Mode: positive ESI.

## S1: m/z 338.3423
peak_list = [(57.0702, 13.0, "C4H9+"), (69.0701, 16.0, "C5H9+"), (71.0857, 11.7, "C5H11+"), (81.0701, 9.9, "C6H9+"), (83.0856, 22.5, "C6H11+"), (95.0859, 16.1, "C7H11+"), (97.1014, 28.0, "C7H13+"), (100.0758, 10.7, "C5H10NO+"), (109.1015, 12.4, "C8H13+"), (111.1172, 16.0, "C8H15+"), (114.0915, 12.0, "C6H12NO+"), (121.1014, 8.8, "C9H13+"), (128.1072, 11.0, "C7H14NO+"), (135.1166, 14.6, "C10H15+"), (149.1328, 12.1, "C11H17+ (loss of C11H27NO)"), (303.3048, 35.4, "C22H39+ (loss of H2O + NH3)"), (321.3162, 43.1, "C22H41O+ (loss of NH3)"), (338.3418, 100.0, "precursor")]
Call: FA 22:1 amide, C22H43NO, [M+H]+ (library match). Compound class: fatty acid amide.

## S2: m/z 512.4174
peak_list = [(51.0719, 5.5), (79.8684, 9.8), (89.0598, 81.6, "C4H9O2+"), (105.0621, 8.0), (133.0860, 100.0, "C6H13O3+"), (177.1127, 37.2, "C8H17O4+"), (256.2631, 34.6, "C16H34NO+"), (283.2630, 12.6), (327.2019, 75.7, "C14H31O8+ (loss of C12H27N)"), (350.1265, 8.3), (396.7888, 12.6)]
Call: Ion formula C26H58NO8+; adduct and structure open. Likely class: Organooxygen compounds. Confidence 0.99.

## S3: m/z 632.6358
peak_list = [(58.9658, 3.4), (59.8939, 3.5), (104.0555, 3.9), (141.1728, 3.4), (142.8778, 3.4), (150.9582, 3.6), (264.2689, 100.0, "C18H34N+"), (282.2796, 18.5, "C18H36NO+"), (436.7905, 4.9)]
Call: Lipid: Cer 18:1;O2/24:0 (C42H83NO3, [M+H-H2O]+).

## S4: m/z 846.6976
peak_list = [(86.0962, 1.7), (93.9223, 1.5), (184.0735, 100.0, "C5H15NO4P+"), (317.8492, 1.5), (450.3007, 1.4)]
Call: phosphatidylcholine; PC 40:0; C48H96NO8P; [M+H]+.

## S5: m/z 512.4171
peak_list = [(82.9120, 6.0), (89.0599, 82.6, "C4H9O2+"), (113.0206, 5.8), (133.0860, 100.0, "C6H13O3+"), (177.1127, 36.2, "C8H17O4+"), (256.2639, 14.7, "C16H34NO+"), (327.2019, 73.4, "C14H31O8+ (loss of C12H27N)"), (387.4435, 7.4)]
Call: Likely formula C26H54O8 ([M+NH4]+, ion C26H58NO8+). Likely class: Organooxygen compounds. Confidence 0.95.
Ranked candidates for C26H54O8 [M+NH4]+: Dodecylheptaglycol, CCCCCCCCCCCCOCCOCCOCCOCCOCCOCCOCCO (0.30) | CCCCCCCCCCC(C)OCCOCCOCCOCCOCCOCCOCCO (in silico) (0.05) | none of these (0.65)

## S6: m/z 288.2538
peak_list = [(66.9379, 1.4), (70.0652, 5.9, "C4H8N+"), (88.0759, 52.9, "C4H10NO+"), (106.0864, 100.0, "C4H12NO2+ (loss of C12H22O)"), (155.8013, 1.4), (227.2007, 20.7, "C14H27O2+ (loss of C2H7NO)"), (284.9146, 1.4), (288.2533, 32.2, "precursor")]
Call: [M+H]+ of C16H33NO3: Lauryl diethanolamide, CCCCCCCCCCCC(=O)N(CCO)CCO, or an isomer much like it. Likely class: Fatty Acyls. Confidence 0.99.
Ranked candidates for C16H33NO3 [M+H]+: Lauryl diethanolamide, CCCCCCCCCCCC(=O)N(CCO)CCO (0.16) | none of these (0.84)

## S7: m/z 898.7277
peak_list = [(125.9825, 2.1), (126.8524, 2.6), (184.0736, 100.0, "C5H15NO4P+"), (273.8854, 2.4), (434.5142, 2.7), (738.2280, 2.5), (850.0682, 2.8)]
Call: Lipid: PC 44:2 (C52H100NO8P, [M+H]+). Sum composition; the individual chains are not resolved.

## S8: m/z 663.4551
peak_list = [(92.8675, 2.9), (358.4173, 4.0), (383.1383, 3.5), (439.2056, 15.9, "C26H32O4P+"), (495.2655, 95.9, "C30H40O4P+ (loss of C12H24)"), (551.3295, 100.0, "C34H48O4P+ (loss of C8H16)"), (607.3924, 55.4, "C38H56O4P+ (loss of C4H8)"), (663.4500, 7.8, "precursor")]
Call: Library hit: Tris(2,4-di-tert-butylphenyl)phosphate; C42H63O4P; [M+H]+; CC(C)(C)c1ccc(OP(=O)(Oc2ccc(C(C)(C)C)cc2C(C)(C)C)Oc2ccc(C(C)(C)C)cc2C(C)(C)C)c(C(C)(C)C)c1. (Organic phosphoric acids and derivatives). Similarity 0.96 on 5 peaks.

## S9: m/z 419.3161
peak_list = [(57.0704, 37.5, "C4H9+"), (71.0857, 85.2, "C5H11+"), (75.8857, 2.5), (85.1012, 54.5, "C6H13+"), (97.0542, 2.6), (107.0491, 2.9), (149.0234, 100.0, "C8H5O3+"), (167.0345, 2.5), (177.0887, 3.8), (207.0995, 10.5), (223.7474, 3.1)]
Call: Formula C26H42O4 ([M+H]+), rings plus double bonds: 6. No structure assigned.

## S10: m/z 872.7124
peak_list = [(86.0965, 1.6), (184.0734, 100.0, "C5H15NO4P+"), (188.8408, 1.4), (383.1179, 1.3), (398.8764, 1.7), (567.9758, 1.4), (872.7094, 2.1, "precursor")]
Call: [M+H]+ of PC 42:1, C50H98NO8P (rule-based lipid annotation).

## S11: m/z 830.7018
peak_list = [(93.9013, 2.2), (125.0678, 1.8), (135.1497, 1.9), (184.0736, 100.0, "C5H15NO4P+"), (498.3130, 2.2), (609.4478, 2.2), (700.3215, 2.7), (730.8527, 2.4), (768.0120, 2.1)]
Call: [M+H]+ of PC O-40:1, C48H96NO7P (rule-based lipid annotation).

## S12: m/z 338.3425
peak_list = [(57.0702, 10.8, "C4H9+"), (69.0700, 14.0, "C5H9+"), (71.0857, 11.6, "C5H11+"), (81.0701, 15.8, "C6H9+"), (83.0856, 20.7, "C6H11+"), (95.0856, 14.3, "C7H11+"), (97.1012, 22.1, "C7H13+"), (109.1012, 11.2, "C8H13+"), (111.1167, 15.9, "C8H15+"), (114.0916, 12.3, "C6H12NO+"), (121.1015, 7.8, "C9H13+"), (123.1171, 10.6, "C9H15+"), (128.1073, 6.8, "C7H14NO+"), (135.1172, 17.9, "C10H15+"), (149.1327, 10.9, "C11H17+ (loss of C11H27NO)"), (303.3048, 28.1, "C22H39+ (loss of H2O + NH3)"), (321.3153, 31.1, "C22H41O+ (loss of NH3)"), (338.3421, 100.0, "precursor")]
Call: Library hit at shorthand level: FA 22:1 amide | C22H43NO | [M+H]+. Compound class: fatty acid amide.

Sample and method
Organism: Homo sapiens
Instrument: Thermo Q Exactive Orbitrap
Material: prostate cancer cells
Extract: butanol-methanol 1:1
Genotype: THEM6 knockout 1 (CRISPR)
Strain: 22Rv1
This injection: chromatography: Reversed phase; Acquity CSH C18 (100 x 2.1mm, 1.7um); condition: 22rv1_T6_KO1
Dataset: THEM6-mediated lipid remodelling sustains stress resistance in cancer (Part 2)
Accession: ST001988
